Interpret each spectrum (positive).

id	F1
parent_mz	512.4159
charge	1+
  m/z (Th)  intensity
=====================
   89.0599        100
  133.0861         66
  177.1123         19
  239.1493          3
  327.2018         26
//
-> Likely formula C26H54O8 ([M+NH4]+, ion C26H58NO8+). Class: Organooxygen compounds. Observed at 410 s.
Peak formulas, by exact mass: m/z 89.0599 C4H9O2+; m/z 133.0861 C6H13O3+; m/z 177.1123 C8H17O4+; m/z 327.2018 C14H31O8+ (loss of C12H27N)
Candidates for C26H54O8 [M+NH4]+, with the chance of each: 0.30 Dodecylheptaglycol, CCCCCCCCCCCCOCCOCCOCCOCCOCCOCCOCCO; 0.05 CCCCCCCCCCC(C)OCCOCCOCCOCCOCCOCCOCCO (in silico); 0.65 something else

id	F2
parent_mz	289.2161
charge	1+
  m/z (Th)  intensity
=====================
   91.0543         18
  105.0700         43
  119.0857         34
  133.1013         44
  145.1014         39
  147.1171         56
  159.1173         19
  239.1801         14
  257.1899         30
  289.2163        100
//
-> Ion formula C19H29O2+; adduct and structure open. Observed at 412 s.
Peak formulas, by exact mass: m/z 91.0543 C7H7+ (loss of C12H22O2); m/z 105.0700 C8H9+ (loss of C11H20O2); m/z 119.0857 C9H11+ (loss of C10H18O2); m/z 133.1013 C10H13+ (loss of C9H16O2); m/z 145.1014 C11H13+ (loss of C8H16O2); m/z 147.1171 C11H15+ (loss of C8H14O2); m/z 159.1173 C12H15+ (loss of C7H14O2); m/z 239.1801 C18H23+ (loss of CH6O2); m/z 257.1899 C18H25O+ (loss of CH4O); m/z 289.2163 precursor

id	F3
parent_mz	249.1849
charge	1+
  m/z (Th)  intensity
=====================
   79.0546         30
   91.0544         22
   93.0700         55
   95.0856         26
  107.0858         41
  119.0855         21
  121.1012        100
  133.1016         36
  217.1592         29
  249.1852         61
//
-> Ion formula C16H25O2+; adduct and structure open. Observed at 414 s.
Peak formulas, by exact mass: m/z 79.0546 C6H7+ (loss of C10H18O2); m/z 91.0544 C7H7+ (loss of C9H18O2); m/z 93.0700 C7H9+ (loss of C9H16O2); m/z 95.0856 C7H11+ (loss of C9H14O2); m/z 107.0858 C8H11+ (loss of C8H14O2); m/z 119.0855 C9H11+ (loss of C7H14O2); m/z 121.1012 C9H13+ (loss of C7H12O2); m/z 133.1016 C10H13+ (loss of C6H12O2); m/z 217.1592 C15H21O+ (loss of CH4O); m/z 249.1852 precursor

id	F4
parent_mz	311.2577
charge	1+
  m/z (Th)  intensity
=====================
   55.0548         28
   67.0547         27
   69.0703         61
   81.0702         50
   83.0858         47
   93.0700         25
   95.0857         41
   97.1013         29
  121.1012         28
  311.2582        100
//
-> Ion formula C19H35O3+; adduct and structure open. Class: Glycerolipids. Observed at 414 s.
Peak formulas, by exact mass: m/z 55.0548 C4H7+; m/z 67.0547 C5H7+; m/z 69.0703 C5H9+; m/z 81.0702 C6H9+; m/z 83.0858 C6H11+; m/z 93.0700 C7H9+; m/z 95.0857 C7H11+; m/z 97.1013 C7H13+; m/z 121.1012 C9H13+ (loss of C10H22O3); m/z 311.2582 precursor

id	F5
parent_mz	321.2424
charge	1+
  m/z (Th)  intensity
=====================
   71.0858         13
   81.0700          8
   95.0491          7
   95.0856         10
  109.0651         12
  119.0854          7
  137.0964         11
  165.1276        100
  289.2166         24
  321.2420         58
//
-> Ion formula C20H33O3+; adduct and structure open. Observed at 414 s.
Peak formulas, by exact mass: m/z 71.0858 C5H11+; m/z 81.0700 C6H9+; m/z 95.0491 C6H7O+; m/z 95.0856 C7H11+; m/z 109.0651 C7H9O+; m/z 119.0854 C9H11+; m/z 137.0964 C9H13O+ (loss of C11H20O2); m/z 165.1276 C11H17O+ (loss of C9H16O2); m/z 289.2166 C19H29O2+ (loss of CH4O); m/z 321.2420 precursor

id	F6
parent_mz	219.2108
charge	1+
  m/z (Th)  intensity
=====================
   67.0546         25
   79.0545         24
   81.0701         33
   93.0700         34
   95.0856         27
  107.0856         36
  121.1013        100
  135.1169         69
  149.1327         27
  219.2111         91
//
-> Ion formula C16H27+; adduct and structure open. Possibly formed in the source. Observed at 417 s.
Peak formulas, by exact mass: m/z 67.0546 C5H7+ (loss of C11H20); m/z 79.0545 C6H7+ (loss of C10H20); m/z 81.0701 C6H9+ (loss of C10H18); m/z 93.0700 C7H9+ (loss of C9H18); m/z 95.0856 C7H11+ (loss of C9H16); m/z 107.0856 C8H11+ (loss of C8H16); m/z 121.1013 C9H13+ (loss of C7H14); m/z 135.1169 C10H15+ (loss of C6H12); m/z 149.1327 C11H17+ (loss of C5H10); m/z 219.2111 precursor

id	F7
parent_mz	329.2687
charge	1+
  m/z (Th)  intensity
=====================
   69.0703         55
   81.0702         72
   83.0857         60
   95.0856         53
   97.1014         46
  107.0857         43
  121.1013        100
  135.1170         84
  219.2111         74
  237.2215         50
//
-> Likely formula C19H36O4 ([M+H]+, ion C19H37O4+). Class: Glycerolipids. Observed at 418 s.
Peak formulas, by exact mass: m/z 69.0703 C5H9+; m/z 81.0702 C6H9+; m/z 83.0857 C6H11+; m/z 95.0856 C7H11+; m/z 97.1014 C7H13+; m/z 107.0857 C8H11+; m/z 121.1013 C9H13+; m/z 135.1170 C10H15+ (loss of C9H22O4); m/z 219.2111 C16H27+ (loss of C3H10O4); m/z 237.2215 C16H29O+ (loss of C3H8O3)

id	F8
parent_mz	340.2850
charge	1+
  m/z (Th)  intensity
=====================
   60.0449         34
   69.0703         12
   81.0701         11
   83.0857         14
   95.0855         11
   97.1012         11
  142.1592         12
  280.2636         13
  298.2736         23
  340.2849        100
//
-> Ion formula C20H38NO3+; adduct and structure open. Observed at 424 s.
Peak formulas, by exact mass: m/z 60.0449 C2H6NO+; m/z 69.0703 C5H9+; m/z 81.0701 C6H9+; m/z 83.0857 C6H11+; m/z 95.0855 C7H11+; m/z 97.1012 C7H13+; m/z 142.1592 C9H20N+ (loss of C11H18O3); m/z 280.2636 C18H34NO+ (loss of C2H4O2); m/z 298.2736 C18H36NO2+ (loss of C2H2O); m/z 340.2849 precursor

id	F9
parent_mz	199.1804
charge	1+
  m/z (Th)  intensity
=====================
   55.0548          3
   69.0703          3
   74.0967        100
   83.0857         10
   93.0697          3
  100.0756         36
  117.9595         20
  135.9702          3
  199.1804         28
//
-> Likely formula C11H22N2O ([M+H]+, ion C11H23N2O+). Class: Organic carbonic acids and derivatives. Observed at 425 s.
Peak formulas, by exact mass: m/z 74.0967 C4H12N+ (loss of C7H11NO); m/z 83.0857 C6H11+ (loss of C5H12N2O); m/z 100.0756 C5H10NO+ (loss of C6H13N); m/z 199.1804 precursor
Candidates for C11H22N2O [M+H]+, with the chance of each: 0.20 3-cyclohexyl-1,1-diethylurea, CCN(CC)C(=O)NC1CCCCC1; 0.80 something else

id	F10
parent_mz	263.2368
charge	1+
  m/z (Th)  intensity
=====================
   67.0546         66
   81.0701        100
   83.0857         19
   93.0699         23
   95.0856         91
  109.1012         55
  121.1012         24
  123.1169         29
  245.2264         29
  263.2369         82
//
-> Ion formula C18H31O+; adduct and structure open. Class: Fatty Acyls. Observed at 428 s.
Peak formulas, by exact mass: m/z 67.0546 C5H7+ (loss of C13H24O); m/z 81.0701 C6H9+ (loss of C12H22O); m/z 83.0857 C6H11+ (loss of C12H20O); m/z 93.0699 C7H9+ (loss of C11H22O); m/z 95.0856 C7H11+ (loss of C11H20O); m/z 109.1012 C8H13+ (loss of C10H18O); m/z 121.1012 C9H13+ (loss of C9H18O); m/z 123.1169 C9H15+ (loss of C9H16O); m/z 245.2264 C18H29+ (loss of H2O); m/z 263.2369 precursor

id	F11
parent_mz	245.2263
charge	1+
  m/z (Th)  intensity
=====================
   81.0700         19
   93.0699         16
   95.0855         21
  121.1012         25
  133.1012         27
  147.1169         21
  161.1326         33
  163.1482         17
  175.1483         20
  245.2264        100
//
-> Ion formula C18H29+; adduct and structure open. Observed at 428 s.
Peak formulas, by exact mass: m/z 81.0700 C6H9+ (loss of C12H20); m/z 93.0699 C7H9+ (loss of C11H20); m/z 95.0855 C7H11+ (loss of C11H18); m/z 121.1012 C9H13+ (loss of C9H16); m/z 133.1012 C10H13+ (loss of C8H16); m/z 147.1169 C11H15+ (loss of C7H14); m/z 161.1326 C12H17+ (loss of C6H12); m/z 163.1482 C12H19+ (loss of C6H10); m/z 175.1483 C13H19+ (loss of C5H10); m/z 245.2264 precursor

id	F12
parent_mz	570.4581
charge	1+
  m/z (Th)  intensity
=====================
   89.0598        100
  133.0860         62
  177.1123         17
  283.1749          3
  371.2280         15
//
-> Likely formula C29H60O9 ([M+NH4]+, ion C29H64NO9+). Class: Organooxygen compounds. Observed at 429 s.
Peak formulas, by exact mass: m/z 89.0598 C4H9O2+; m/z 133.0860 C6H13O3+; m/z 177.1123 C8H17O4+; m/z 371.2280 C16H35O9+ (loss of C13H29N)
Candidates for C29H60O9 [M+NH4]+, with the chance of each: 0.26 CCCCCCCCCCCC(C)OCCOCCOCCOCCOCCOCCOCCOCCO; 0.14 CCCCCCCCCCCCCOCCOCCOCCOCCOCCOCCOCCOCCO; 0.04 CCCCCCCCCCC(CC)OCCOCCOCCOCCOCCOCCOCCOCCO (in silico); 0.03 CCCCCCC(CCCCCC)OCCOCCOCCOCCOCCOCCOCCOCCO (in silico); 0.53 something else

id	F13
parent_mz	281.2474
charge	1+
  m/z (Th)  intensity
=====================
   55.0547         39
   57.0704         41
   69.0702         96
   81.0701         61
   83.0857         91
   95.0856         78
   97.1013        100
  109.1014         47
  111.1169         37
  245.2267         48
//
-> Ion formula C18H33O2+; adduct and structure open. Class: Fatty Acyls. Observed at 430 s.
Peak formulas, by exact mass: m/z 55.0547 C4H7+; m/z 57.0704 C4H9+; m/z 69.0702 C5H9+; m/z 81.0701 C6H9+; m/z 83.0857 C6H11+ (loss of C12H22O2); m/z 95.0856 C7H11+ (loss of C11H22O2); m/z 97.1013 C7H13+ (loss of C11H20O2); m/z 109.1014 C8H13+ (loss of C10H20O2); m/z 111.1169 C8H15+ (loss of C10H18O2); m/z 245.2267 C18H29+ (loss of 2 H2O)

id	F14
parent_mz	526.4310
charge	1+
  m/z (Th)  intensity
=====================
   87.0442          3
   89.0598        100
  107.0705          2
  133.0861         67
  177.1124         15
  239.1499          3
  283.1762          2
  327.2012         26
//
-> Likely formula C27H56O8 ([M+NH4]+, ion C27H60NO8+). Class: Organooxygen compounds. Observed at 431 s.
Peak formulas, by exact mass: m/z 327.2012 C14H31O8+ (loss of C13H29N)
Candidates for C27H56O8 [M+NH4]+, with the chance of each: 0.19 CCCCCCCCCCCCCOCCOCCOCCOCCOCCOCCOCCO; 0.10 CCCCCCCCCCCC(C)OCCOCCOCCOCCOCCOCCOCCO (in silico); 0.71 something else

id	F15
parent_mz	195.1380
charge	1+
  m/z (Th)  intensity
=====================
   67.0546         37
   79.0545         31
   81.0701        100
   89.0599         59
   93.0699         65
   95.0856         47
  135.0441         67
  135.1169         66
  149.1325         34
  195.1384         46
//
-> Ion formula C12H19O2+; adduct and structure open. Observed at 432 s.
Peak formulas, by exact mass: m/z 67.0546 C5H7+ (loss of C7H12O2); m/z 79.0545 C6H7+ (loss of C6H12O2); m/z 81.0701 C6H9+ (loss of C6H10O2); m/z 93.0699 C7H9+ (loss of C5H10O2); m/z 95.0856 C7H11+ (loss of C5H8O2); m/z 135.1169 C10H15+ (loss of C2H4O2); m/z 149.1325 C11H17+ (loss of CH2O2); m/z 195.1384 precursor

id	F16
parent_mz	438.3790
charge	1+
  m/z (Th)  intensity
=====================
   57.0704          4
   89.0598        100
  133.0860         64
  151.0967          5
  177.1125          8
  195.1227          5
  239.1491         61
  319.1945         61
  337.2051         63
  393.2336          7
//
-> Likely formula C23H48O6 ([M+NH4]+, ion C23H52NO6+). Class: Organooxygen compounds. Observed at 433 s.
Peak formulas, by exact mass: m/z 151.0967 C6H15O4+; m/z 195.1227 C8H19O5+; m/z 239.1491 C10H23O6+ (loss of C13H29N)
Candidates for C23H48O6 [M+NH4]+, with the chance of each: 0.14 2-[2-[2-[2-(2-tridecoxyethoxy)ethoxy]ethoxy]ethoxy]ethanol, CCCCCCCCCCCCCOCCOCCOCCOCCOCCO; 0.09 CCCCCCCCCCCC(C)OCCOCCOCCOCCOCCO (in silico); 0.03 CCCCCCCC(CCCCC)OCCOCCOCCOCCOCCO; 0.74 something else

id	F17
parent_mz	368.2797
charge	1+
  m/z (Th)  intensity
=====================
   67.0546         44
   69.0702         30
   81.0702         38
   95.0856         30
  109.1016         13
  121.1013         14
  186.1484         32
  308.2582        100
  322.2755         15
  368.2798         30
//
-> Ion formula C21H38NO4+; adduct and structure open. Observed at 434 s.
Peak formulas, by exact mass: m/z 67.0546 C5H7+; m/z 69.0702 C5H9+; m/z 81.0702 C6H9+; m/z 95.0856 C7H11+; m/z 109.1016 C8H13+; m/z 121.1013 C9H13+; m/z 186.1484 C10H20NO2+ (loss of C11H18O2); m/z 308.2582 C19H34NO2+ (loss of C2H4O2); m/z 322.2755 C20H36NO2+ (loss of CH2O2); m/z 368.2798 precursor

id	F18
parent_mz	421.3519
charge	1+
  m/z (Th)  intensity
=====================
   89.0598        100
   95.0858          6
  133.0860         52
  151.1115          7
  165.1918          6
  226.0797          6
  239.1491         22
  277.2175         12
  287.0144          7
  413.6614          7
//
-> Likely formula C23H48O6 ([M+H]+, ion C23H49O6+). Class: Organooxygen compounds. Observed at 434 s.
Peak formulas, by exact mass: m/z 95.0858 C7H11+; m/z 151.1115 C10H15O+; m/z 239.1491 C10H23O6+ (loss of C13H26)
Candidates for C23H48O6 [M+H]+, with the chance of each: 0.16 2-[2-[2-[2-(2-tridecoxyethoxy)ethoxy]ethoxy]ethoxy]ethanol, CCCCCCCCCCCCCOCCOCCOCCOCCOCCO; 0.08 CCCCCCCCCCCC(C)OCCOCCOCCOCCOCCO (in silico); 0.76 something else

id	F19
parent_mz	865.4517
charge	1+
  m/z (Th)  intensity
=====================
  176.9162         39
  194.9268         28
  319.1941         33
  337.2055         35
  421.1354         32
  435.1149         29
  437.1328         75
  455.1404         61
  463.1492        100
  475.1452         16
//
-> Not annotated. Observed at 435 s.

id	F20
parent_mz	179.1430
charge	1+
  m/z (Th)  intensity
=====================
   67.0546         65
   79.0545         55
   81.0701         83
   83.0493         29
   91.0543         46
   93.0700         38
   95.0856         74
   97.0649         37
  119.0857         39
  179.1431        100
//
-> Ion formula C12H19O+; adduct and structure open. Observed at 437 s.
Peak formulas, by exact mass: m/z 67.0546 C5H7+ (loss of C7H12O); m/z 79.0545 C6H7+ (loss of C6H12O); m/z 81.0701 C6H9+ (loss of C6H10O); m/z 83.0493 C5H7O+ (loss of C7H12); m/z 91.0543 C7H7+ (loss of C5H12O); m/z 93.0700 C7H9+ (loss of C5H10O); m/z 95.0856 C7H11+ (loss of C5H8O); m/z 97.0649 C6H9O+ (loss of C6H10); m/z 119.0857 C9H11+ (loss of C3H8O); m/z 179.1431 precursor

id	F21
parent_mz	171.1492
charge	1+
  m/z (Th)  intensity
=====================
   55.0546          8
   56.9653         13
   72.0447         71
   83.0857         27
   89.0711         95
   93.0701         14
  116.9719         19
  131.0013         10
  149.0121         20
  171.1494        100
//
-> Likely formula C9H18N2O ([M+H]+, ion C9H19N2O+). Observed at 438 s.
Peak formulas, by exact mass: m/z 55.0546 C4H7+ (loss of C5H12N2O); m/z 72.0447 C3H6NO+ (loss of C6H13N); m/z 83.0857 C6H11+ (loss of C3H8N2O); m/z 89.0711 C3H9N2O+ (loss of C6H10); m/z 93.0701 C7H9+ (loss of C2H10N2O); m/z 171.1494 precursor
Candidates for C9H18N2O [M+H]+, with the chance of each: 0.26 3-Cyclohexyl-1,1-dimethylurea, CN(C)C(=O)NC1CCCCC1; 0.74 something else

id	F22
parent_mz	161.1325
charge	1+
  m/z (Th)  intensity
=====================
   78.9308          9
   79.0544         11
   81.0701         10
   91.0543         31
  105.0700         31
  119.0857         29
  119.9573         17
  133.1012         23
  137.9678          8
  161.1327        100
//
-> Ion formula C12H17+; adduct and structure open. Observed at 439 s.
Peak formulas, by exact mass: m/z 79.0544 C6H7+ (loss of C6H10); m/z 81.0701 C6H9+ (loss of C6H8); m/z 91.0543 C7H7+ (loss of C5H10); m/z 105.0700 C8H9+ (loss of C4H8); m/z 119.0857 C9H11+ (loss of C3H6); m/z 133.1012 C10H13+ (loss of C2H4); m/z 161.1327 precursor
Candidates for C12H18O [M+H-H2O]+, with the chance of each: 0.06 CC1(C)C2CC=C(C3(O)CC3)C1C2; 0.06 2-ethenyl-6-ethylidenebicyclo[2.2.2]octan-2-ol, C=CC1(O)CC2CCC1C(=CC)C2; 0.88 something else

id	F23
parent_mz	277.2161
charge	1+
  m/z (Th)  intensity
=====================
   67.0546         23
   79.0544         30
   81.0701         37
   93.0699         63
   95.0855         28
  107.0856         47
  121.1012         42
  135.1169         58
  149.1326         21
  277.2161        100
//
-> Ion formula C18H29O2+; adduct and structure open. Observed at 439 s.
Peak formulas, by exact mass: m/z 67.0546 C5H7+; m/z 79.0544 C6H7+ (loss of C12H22O2); m/z 81.0701 C6H9+ (loss of C12H20O2); m/z 93.0699 C7H9+ (loss of C11H20O2); m/z 95.0855 C7H11+ (loss of C11H18O2); m/z 107.0856 C8H11+ (loss of C10H18O2); m/z 121.1012 C9H13+ (loss of C9H16O2); m/z 135.1169 C10H15+ (loss of C8H14O2); m/z 149.1326 C11H17+ (loss of C7H12O2); m/z 277.2161 precursor

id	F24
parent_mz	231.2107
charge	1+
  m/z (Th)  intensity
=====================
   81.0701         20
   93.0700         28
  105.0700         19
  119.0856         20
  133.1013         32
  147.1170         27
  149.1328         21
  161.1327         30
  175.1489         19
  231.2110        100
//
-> Ion formula C17H27+; adduct and structure open. Observed at 441 s.
Peak formulas, by exact mass: m/z 81.0701 C6H9+ (loss of C11H18); m/z 93.0700 C7H9+ (loss of C10H18); m/z 105.0700 C8H9+ (loss of C9H18); m/z 119.0856 C9H11+ (loss of C8H16); m/z 133.1013 C10H13+ (loss of C7H14); m/z 147.1170 C11H15+ (loss of C6H12); m/z 149.1328 C11H17+ (loss of C6H10); m/z 161.1327 C12H17+ (loss of C5H10); m/z 175.1489 C13H19+ (loss of C4H8); m/z 231.2110 precursor

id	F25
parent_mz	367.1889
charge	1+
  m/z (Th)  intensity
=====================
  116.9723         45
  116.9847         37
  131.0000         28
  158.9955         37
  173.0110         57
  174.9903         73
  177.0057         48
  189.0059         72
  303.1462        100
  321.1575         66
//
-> Unassigned. Observed at 441 s.

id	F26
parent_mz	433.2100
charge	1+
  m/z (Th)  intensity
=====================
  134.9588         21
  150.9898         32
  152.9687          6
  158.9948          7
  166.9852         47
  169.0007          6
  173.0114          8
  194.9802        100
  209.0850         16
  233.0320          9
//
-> Not annotated. Observed at 447 s.

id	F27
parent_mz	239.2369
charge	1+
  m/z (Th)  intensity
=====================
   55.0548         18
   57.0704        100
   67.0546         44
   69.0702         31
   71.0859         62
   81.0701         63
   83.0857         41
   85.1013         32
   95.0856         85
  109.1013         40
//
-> Ion formula C16H31O+; adduct and structure open. Class: Fatty Acyls. Observed at 448 s.
Peak formulas, by exact mass: m/z 55.0548 C4H7+ (loss of C12H24O); m/z 57.0704 C4H9+ (loss of C12H22O); m/z 67.0546 C5H7+ (loss of C11H24O); m/z 69.0702 C5H9+ (loss of C11H22O); m/z 71.0859 C5H11+ (loss of C11H20O); m/z 81.0701 C6H9+ (loss of C10H22O); m/z 83.0857 C6H11+ (loss of C10H20O); m/z 85.1013 C6H13+ (loss of C10H18O); m/z 95.0856 C7H11+ (loss of C9H20O); m/z 109.1013 C8H13+ (loss of C8H18O)

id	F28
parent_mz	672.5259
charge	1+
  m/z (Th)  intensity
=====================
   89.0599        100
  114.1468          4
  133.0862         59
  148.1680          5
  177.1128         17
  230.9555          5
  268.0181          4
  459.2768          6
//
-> Likely formula C34H70O11 ([M+NH4]+, ion C34H74NO11+). Class: Organooxygen compounds. Observed at 450 s.
Peak formulas, by exact mass: m/z 89.0599 C4H9O2+; m/z 133.0862 C6H13O3+; m/z 177.1128 C8H17O4+
Candidates for C34H70O11 [M+NH4]+, with the chance of each: 0.28 CCCCCCCCCCCCCCOCCOCCOCCOCCOCCOCCOCCOCCOCCOCCO; 0.05 CCCCCCCCCCCCC(C)OCCOCCOCCOCCOCCOCCOCCOCCOCCOCCO (in silico); 0.67 something else

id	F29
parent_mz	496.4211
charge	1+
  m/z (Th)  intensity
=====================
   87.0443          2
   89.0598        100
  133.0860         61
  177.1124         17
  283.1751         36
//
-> Likely formula C26H54O7 ([M+NH4]+, ion C26H58NO7+). Class: Organooxygen compounds. Observed at 453 s.
Peak formulas, by exact mass: m/z 283.1751 C12H27O7+
Candidates for C26H54O7 [M+NH4]+, with the chance of each: 0.30 3,6,9,12,15,18-Hexaoxadotriacontan-1-ol, CCCCCCCCCCCCCCOCCOCCOCCOCCOCCOCCO; 0.07 CCCCCCCCCCCCC(C)OCCOCCOCCOCCOCCOCCO (in silico); 0.63 something else

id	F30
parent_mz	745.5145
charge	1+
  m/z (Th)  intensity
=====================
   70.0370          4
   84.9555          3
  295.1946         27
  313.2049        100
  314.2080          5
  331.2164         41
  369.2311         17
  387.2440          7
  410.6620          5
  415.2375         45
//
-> Unassigned. Observed at 454 s.

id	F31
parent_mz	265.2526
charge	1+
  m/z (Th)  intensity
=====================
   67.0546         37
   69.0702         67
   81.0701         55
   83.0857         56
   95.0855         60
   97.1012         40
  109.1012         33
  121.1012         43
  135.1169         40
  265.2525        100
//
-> Ion formula C18H33O+; adduct and structure open. Class: Fatty Acyls. Observed at 455 s.
Peak formulas, by exact mass: m/z 67.0546 C5H7+ (loss of C13H26O); m/z 69.0702 C5H9+ (loss of C13H24O); m/z 81.0701 C6H9+ (loss of C12H24O); m/z 83.0857 C6H11+ (loss of C12H22O); m/z 95.0855 C7H11+ (loss of C11H22O); m/z 97.1012 C7H13+ (loss of C11H20O); m/z 109.1012 C8H13+ (loss of C10H20O); m/z 121.1012 C9H13+ (loss of C9H20O); m/z 135.1169 C10H15+ (loss of C8H18O); m/z 265.2525 precursor

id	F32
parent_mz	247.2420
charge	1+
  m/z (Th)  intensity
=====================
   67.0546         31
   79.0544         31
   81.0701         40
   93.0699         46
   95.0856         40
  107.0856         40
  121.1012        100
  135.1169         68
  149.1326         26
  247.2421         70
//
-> Ion formula C18H31+; adduct and structure open. Observed at 456 s.
Peak formulas, by exact mass: m/z 67.0546 C5H7+ (loss of C13H24); m/z 79.0544 C6H7+ (loss of C12H24); m/z 81.0701 C6H9+ (loss of C12H22); m/z 93.0699 C7H9+ (loss of C11H22); m/z 95.0856 C7H11+ (loss of C11H20); m/z 107.0856 C8H11+ (loss of C10H20); m/z 121.1012 C9H13+ (loss of C9H18); m/z 135.1169 C10H15+ (loss of C8H16); m/z 149.1326 C11H17+ (loss of C7H14); m/z 247.2421 precursor

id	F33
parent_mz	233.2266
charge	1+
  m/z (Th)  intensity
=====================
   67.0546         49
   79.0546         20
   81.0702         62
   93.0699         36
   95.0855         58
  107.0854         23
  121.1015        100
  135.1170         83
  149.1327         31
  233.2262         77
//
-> Ion formula C17H29+; adduct and structure open. Observed at 460 s.
Peak formulas, by exact mass: m/z 67.0546 C5H7+ (loss of C12H22); m/z 79.0546 C6H7+ (loss of C11H22); m/z 81.0702 C6H9+ (loss of C11H20); m/z 93.0699 C7H9+ (loss of C10H20); m/z 95.0855 C7H11+ (loss of C10H18); m/z 107.0854 C8H11+ (loss of C9H18); m/z 121.1015 C9H13+ (loss of C8H16); m/z 135.1170 C10H15+ (loss of C7H14); m/z 149.1327 C11H17+ (loss of C6H12); m/z 233.2262 precursor

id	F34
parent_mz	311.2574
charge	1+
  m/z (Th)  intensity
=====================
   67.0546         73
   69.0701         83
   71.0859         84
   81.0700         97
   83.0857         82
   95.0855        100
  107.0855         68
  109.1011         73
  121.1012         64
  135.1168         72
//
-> Ion formula C19H35O3+; adduct and structure open. Class: Fatty Acyls. Observed at 463 s.
Peak formulas, by exact mass: m/z 67.0546 C5H7+; m/z 69.0701 C5H9+; m/z 71.0859 C5H11+; m/z 81.0700 C6H9+; m/z 83.0857 C6H11+; m/z 95.0855 C7H11+; m/z 107.0855 C8H11+; m/z 109.1011 C8H13+; m/z 121.1012 C9H13+ (loss of C10H22O3); m/z 135.1168 C10H15+ (loss of C9H20O3)

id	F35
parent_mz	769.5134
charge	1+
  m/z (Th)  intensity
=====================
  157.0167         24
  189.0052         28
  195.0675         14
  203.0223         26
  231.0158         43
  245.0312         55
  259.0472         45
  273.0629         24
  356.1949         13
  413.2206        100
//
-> Not annotated. Observed at 463 s.

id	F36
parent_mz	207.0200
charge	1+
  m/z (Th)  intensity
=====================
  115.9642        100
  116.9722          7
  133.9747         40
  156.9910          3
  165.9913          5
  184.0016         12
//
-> Unknown. Observed at 468 s.

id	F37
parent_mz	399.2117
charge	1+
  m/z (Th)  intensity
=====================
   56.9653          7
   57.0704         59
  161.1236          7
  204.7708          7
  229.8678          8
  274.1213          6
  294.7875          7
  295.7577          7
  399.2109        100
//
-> Not annotated. Observed at 472 s.

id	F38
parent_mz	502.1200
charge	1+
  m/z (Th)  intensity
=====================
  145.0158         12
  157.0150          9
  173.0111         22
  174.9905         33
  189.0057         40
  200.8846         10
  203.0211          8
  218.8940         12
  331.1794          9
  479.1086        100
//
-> No confident match or formula. Observed at 481 s.

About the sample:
Sample origin: Mus musculus
Instrument: Q Exactive
Study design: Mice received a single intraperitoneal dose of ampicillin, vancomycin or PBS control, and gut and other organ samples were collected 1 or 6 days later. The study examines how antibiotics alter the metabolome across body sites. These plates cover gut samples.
Sample: method: reverse phase C18, positive ESI, Q Exactive; material: gallbladder; extract: methanol-water (1:1)
Data set: ABX 3D Mouse Plates 1-16
MassIVE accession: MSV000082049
